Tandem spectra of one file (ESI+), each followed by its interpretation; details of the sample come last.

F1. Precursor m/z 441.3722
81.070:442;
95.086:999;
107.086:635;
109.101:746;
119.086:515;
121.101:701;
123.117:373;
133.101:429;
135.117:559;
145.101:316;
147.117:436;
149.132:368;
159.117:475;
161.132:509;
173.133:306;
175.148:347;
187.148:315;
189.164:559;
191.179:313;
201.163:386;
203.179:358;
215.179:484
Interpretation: C30H48O2, seen as [M+H]+. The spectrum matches 22-Hydoxy-2-hopen-1-one, C12(C)CCC3C(C)(C)C=CC(=O)C3(C)C1CCC1C3(C)CCC(C(C)(C)O)C3CCC12C (MSI level 2). The isomer Soyaspongenol C (CC1(C)C=CC2(C)CCC3(C)C(=CCC4C5(C)CCC(O)C(C)(CO)C5CCC43C)C2C1) fits about as well. RT = 360 s.
Peaks: 81.070 C6H9+ | 95.086 C7H11+ | 107.086 C8H11+ | 109.101 C8H13+ | 119.086 C9H11+ | 123.117 C9H15+ | 133.101 C10H13+ | 135.117 C10H15+ | 145.101 C11H13+ | 147.117 C11H15+ | 149.132 C11H17+ | 159.117 C12H15+ | 161.132 C12H17+ | 173.133 C13H17+ | 175.148 C13H19+ | 187.148 C14H19+ | 189.164 C14H21+ | 191.179 C14H23+ | 201.163 C15H21+ | 203.179 C15H23+ | 215.179 C16H23+

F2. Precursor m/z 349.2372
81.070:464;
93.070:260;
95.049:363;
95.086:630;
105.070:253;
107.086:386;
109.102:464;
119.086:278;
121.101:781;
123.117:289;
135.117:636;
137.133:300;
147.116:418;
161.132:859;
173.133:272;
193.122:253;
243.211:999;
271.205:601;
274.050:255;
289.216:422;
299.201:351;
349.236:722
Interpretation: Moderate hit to agathicacid 15-methylester, C=C1CCC2C(C)(C(=O)O)CCCC2(C)C1CCC(C)=CC(=O)OC; C21H32O4 as [M+H]+. The formula is firmer than the structure. RT = 362 s.
Peaks: 81.070 C6H9+ | 93.070 C7H9+ | 95.049 C6H7O+ | 95.086 C7H11+ | 105.070 C8H9+ | 107.086 C8H11+ | 109.102 C8H13+ | 119.086 C9H11+ | 135.117 C10H15+ | 147.116 C11H15+ | 161.132 C12H17+ (C9H16O4 lost) | 173.133 C13H17+ (C8H16O4 lost) | 193.122 C12H17O2+ (C9H16O2 lost) | 243.211 C18H27+ (C3H6O4 lost) | 289.216 C19H29O2+ (C2H4O2 lost) | 299.201 C20H27O2+ (CH6O2 lost) | 349.236 precursor

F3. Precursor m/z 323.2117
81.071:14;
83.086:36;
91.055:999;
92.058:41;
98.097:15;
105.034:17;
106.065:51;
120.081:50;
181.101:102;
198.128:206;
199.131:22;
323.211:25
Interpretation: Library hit: 3-Cyclohexyl-1,1-dibenzylurea; C21H26N2O; [M+H]+; O=C(NC1CCCCC1)N(Cc1ccccc1)Cc1ccccc1. RT = 339 s.
Peaks: 83.086 C6H11+ | 91.055 C7H7+ benzyl/tropylium | 106.065 C7H8N+ | 120.081 C8H10N+ | 181.101 C14H13+ (C7H14N2O lost) | 198.128 C14H16N+ (piece *N(Cc1ccccc1)Cc1ccccc1) | 323.211 precursor

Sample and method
Organism: Euphorbiaceae
Acquired on: Q-Exactive Plus
Preparation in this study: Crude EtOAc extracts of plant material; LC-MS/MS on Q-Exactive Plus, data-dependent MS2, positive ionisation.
Sample: setting: New Caledonia; extract: ethyl acetate; material: plant crude extract; method: Q-Exactive Plus, ddMS2, positive mode
Dataset: New Caledonian Euphorbiaceae part2
Repository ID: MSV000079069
